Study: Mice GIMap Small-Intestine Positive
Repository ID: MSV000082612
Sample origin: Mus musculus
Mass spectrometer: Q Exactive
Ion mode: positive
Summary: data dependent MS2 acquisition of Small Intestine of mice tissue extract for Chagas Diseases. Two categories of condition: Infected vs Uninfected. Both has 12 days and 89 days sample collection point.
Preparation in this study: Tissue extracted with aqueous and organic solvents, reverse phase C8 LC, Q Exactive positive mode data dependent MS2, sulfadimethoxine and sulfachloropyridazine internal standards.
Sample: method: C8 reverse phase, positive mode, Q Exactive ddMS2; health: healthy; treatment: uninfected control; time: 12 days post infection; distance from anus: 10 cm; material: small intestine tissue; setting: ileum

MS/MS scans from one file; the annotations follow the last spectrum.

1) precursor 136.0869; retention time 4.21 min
MAJOR [10-100%]: m/z 68.0496 [C4H6N+], 91.0542, 95.0604 [C5H7N2+], 96.0682, 109.0760 [C6H9N2+], 118.0651, 136.0867 [precursor]
MINOR [0-10%]: m/z 54.0341 [C3H4N+], 67.0292, 80.0493, 81.0446 [C4H5N2+], 82.0650 [C5H8N+], 83.0602 [C4H7N2+], 92.0494, 93.0447 [C5H5N2+], 93.0571, 94.0399 [C4H4N3+], 94.0652 [C6H8N+], 96.0441, 105.0697, 107.0609 [C6H7N2+], 108.0443, 108.0552 [C5H6N3+], 108.0806, 109.0105, 119.0354, 119.0492, 119.0603 [C7H7N2+], 121.0635, 121.0882
2) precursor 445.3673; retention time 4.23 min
MAJOR [10-100%]: m/z 55.0546 [C4H7+], 57.0702 [C4H9+], 67.0543 [C5H7+], 69.0700 [C5H9+], 71.0856 [C5H11+], 79.0541 [C6H7+], 81.0699 [C6H9+], 83.0855 [C6H11+], 85.1012 [C6H13+], 93.0699 [C7H9+], 95.0855 [C7H11+], 97.1012 [C7H13+], 98.9842, 107.0855 [C8H11+], 109.0648 [C7H9O+], 109.1012 [C8H13+], 111.1169 [C8H15+], 123.0803 [C8H11O+], 123.1168 [C9H15+], 137.0597 [C8H9O2+], 139.0754 [C8H11O2+], 151.0754 [C9H11O2+], 155.0100, 165.0910 [C10H13O2+], 167.0701 [C9H11O3+], 177.0905 [C11H13O2+], 183.0419, 193.1225 [C12H17O2+], 207.1385 [C13H19O2+], 307.2988 [C21H39O+], 385.3460 [C27H45O+], 399.3586, 403.3562 [C27H47O2+], 417.3723 [C28H49O2+], 427.3560 [C29H47O2+], 445.3677 [precursor]
3) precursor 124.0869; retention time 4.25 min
MAJOR [10-100%]: m/z 83.0603 [C4H7N2+], 124.0869 [precursor]
MINOR [0-10%]: m/z 54.0341 [C3H4N+], 56.0498 [C3H6N+], 68.0495 [C4H6N+], 78.0340 [C5H4N+], 80.0493 [C5H6N+], 81.0447 [C4H5N2+], 82.0651 [C5H8N+], 95.0605 [C5H7N2+], 96.0443, 97.0397, 97.0759 [C5H9N2+], 107.0604 [C6H7N2+]
4) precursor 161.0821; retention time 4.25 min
MAJOR [10-100%]: m/z 93.0448 [C5H5N2+], 120.0556 [C6H6N3+], 121.0636 [C6H7N3+•], 134.0713 [C7H8N3+], 161.0822 [precursor]
MINOR [0-10%]: m/z 66.0340 [C4H4N+], 67.0291, 68.0494 [C4H6N+], 74.0600, 79.0291 [C4H3N2+], 81.0447 [C4H5N2+], 83.0602, 84.0807, 91.0541, 102.0549, 105.0698, 107.0602 [C6H7N2+], 108.0557, 119.0604 [C7H7N2+], 119.0855, 120.0801, 133.0760, 137.9803, 138.0661, 144.0556, 144.0806
5) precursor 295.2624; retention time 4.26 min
MAJOR [10-100%]: m/z 55.0545 [C4H7+], 57.0703 [C4H9+], 67.0544 [C5H7+], 69.0699 [C5H9+], 71.0857 [C5H11+], 79.0542 [C6H7+], 81.0699 [C6H9+], 83.0492, 83.0853 [C6H11+], 91.0543 [C7H7+], 93.0699 [C7H9+], 95.0856 [C7H11+], 97.1012 [C7H13+], 105.0701 [C8H9+], 107.0855 [C8H11+], 109.1013 [C8H13+], 111.1169 [C8H15+], 119.0855 [C9H11+], 120.0813, 121.1013 [C9H13+], 123.1170 [C9H15+], 133.1010 [C10H13+], 135.1171 [C10H15+], 147.1168 [C11H15+], 149.1329 [C11H17+], 161.1324 [C12H17+], 245.2256 [C18H29+], 263.2374 [C18H31O+], 277.2166
MINOR [0-10%]: m/z 85.0651, 90.9028, 97.0646 [C6H9O+], 109.0645, 151.1123 [C10H15O+], 175.1485, 179.1428 [C12H19O+]
6) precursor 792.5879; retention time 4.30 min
MAJOR [10-100%]: m/z 86.0964 [C5H12N+], 124.9998 [C2H6O4P+], 184.0733 [C5H15NO4P+]
MINOR [0-10%]: m/z 59.0494, 60.0810 [C3H10N+], 71.0730, 98.9841 [H4O4P+], 104.1069
7) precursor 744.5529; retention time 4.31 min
MAJOR [10-100%]: m/z 86.0964 [C5H12N+], 124.9998 [C2H6O4P+], 184.0734 [C5H15NO4P+]
MINOR [0-10%]: m/z 59.0494 [C3H7O+], 60.0811 [C3H10N+], 71.0731, 98.9842, 104.1071
8) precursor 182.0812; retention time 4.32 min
MAJOR [10-100%]: m/z 91.0543 [C7H7+], 95.0492 [C6H7O+], 119.0492 [C8H7O+], 123.0441 [C7H7O2+], 136.0759 [C8H10NO+], 147.0441 [C9H7O2+], 165.0547 [C9H9O3+]
MINOR [0-10%]: m/z 55.0545, 56.0497 [C3H6N+], 68.0495, 70.0653 [C4H8N+], 81.0448, 82.0651, 83.0604, 84.0808, 95.0602, 97.0761, 98.0601, 98.0712, 100.1122, 109.0761, 110.0712, 111.0917, 112.0868, 114.1025, 123.0916, 126.0549, 137.0712, 138.1020, 139.0977, 140.0707, 140.0816, 140.1179, 154.0977, 165.1133, 182.0781
9) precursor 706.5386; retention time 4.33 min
MAJOR [10-100%]: m/z 59.0494 [C3H7O+], 86.0964 [C5H12N+], 124.9998 [C2H6O4P+], 184.0734 [C5H15NO4P+]
MINOR [0-10%]: m/z 57.0338, 60.0810 [C3H10N+], 71.0730, 87.0996, 98.9842, 104.1070, 185.0769, 186.0778
10) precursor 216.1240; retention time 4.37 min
MAJOR [10-100%]: m/z 81.0445 [C4H5N2+], 86.0963, 107.0604 [C6H7N2+], 109.0762 [C6H9N2+], 130.9664, 134.0713 [C7H8N3+], 136.0870 [C7H10N3+], 148.0866 [C8H10N3+], 175.0976 [C9H11N4+], 176.1056 [C9H12N4+•], 189.1129 [C10H13N4+], 216.1249 [precursor]
MINOR [0-10%]: m/z 56.0497 [C3H6N+], 58.0653 [C3H8N+], 66.0340 [C4H4N+], 68.0496 [C4H6N+], 70.0651 [C4H8N+], 71.0686, 72.0808 [C4H10N+], 80.0493 [C5H6N+], 83.0602 [C4H7N2+], 84.0811 [C5H10N+], 89.9399, 93.0445 [C5H5N2+], 95.0601 [C5H7N2+], 97.0760 [C5H9N2+], 110.0709 [C5H8N3+], 119.0605 [C7H7N2+], 133.0755 [C8H9N2+], 135.0792 [C7H9N3+•], 146.0709 [C8H8N3+], 170.1173, 173.0821 [C9H9N4+], 174.1024 [C10H12N3+], 193.0224, 199.0971 [C11H11N4+]
11) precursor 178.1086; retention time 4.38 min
MAJOR [10-100%]: m/z 58.0654 [C3H8N+], 68.0497 [C4H6N+], 69.0449 [C3H5N2+], 70.0652 [C4H8N+], 83.0604 [C4H7N2+], 88.0215, 91.0542, 95.0603 [C5H7N2+], 96.0555 [C4H6N3+], 105.0699, 109.0760 [C6H9N2+], 110.0712 [C5H8N3+], 111.0915 [C6H11N2+], 112.0869 [C5H10N3+], 119.0491, 120.0555 [C6H6N3+], 120.0806, 130.0653, 132.0808, 135.0665 [C6H7N4+], 136.0868 [C7H10N3+], 137.0820 [C6H9N4+], 161.0820 [C8H9N4+], 178.1089 [precursor]
MINOR [0-10%]: m/z 54.0342 [C3H4N+], 56.0498 [C3H6N+], 81.0448 [C4H5N2+], 84.0556 [C3H6N3+], 94.0649 [C6H8N+], 108.0556 [C5H6N3+], 111.0795, 121.0640, 138.0898, 150.0663, 150.0913, 151.0968 [C7H11N4+]
12) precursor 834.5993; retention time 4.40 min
MAJOR [10-100%]: m/z 86.0964 [C5H12N+], 124.9998 [C2H6O4P+], 184.0733 [C5H15NO4P+]
MINOR [0-10%]: m/z 59.0494, 60.0810 [C3H10N+], 71.0730, 98.9841 [H4O4P+], 104.1069

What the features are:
1 (136.0869): Composition C7H10N3+; not identified further.
2 (445.3673): Composition C29H49O3+; not identified further.
3 (124.0869): Composition C6H10N3+; not identified further. Estimated probability 1.00.
4 (161.0821): Composition C8H9N4+; not identified further. Estimated probability 1.00.
5 (295.2624): FA 18:1;O methyl ester, C19H36O3, [M+H-H2O]+ (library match). (fatty acid ester)
6 (792.5879): Level 3: PC O-38:6 | C46H82NO7P | [M+H]+.
7 (744.5529): Composition C41H79NO8P+; not identified further. Class: Glycerophospholipids.
8 (182.0812): Composition C9H12NO3+; not identified further. Class: Carboxylic acids and derivatives.
9 (706.5386): PC 30:0, C38H76NO8P, [M+H]+; phosphatidylcholine by its class-specific fragments. Sum composition; the individual chains are not resolved.
10 (216.1240): Composition C11H14N5+; not identified further. Estimated probability 1.00.
11 (178.1086): Composition C8H12N5+; not identified further.
12 (834.5993): Fragments are those of a phosphatidylcholine. Mass fits PC 40:6, C48H84NO8P, as [M+H]+. Only the total of carbons and double bonds is known.
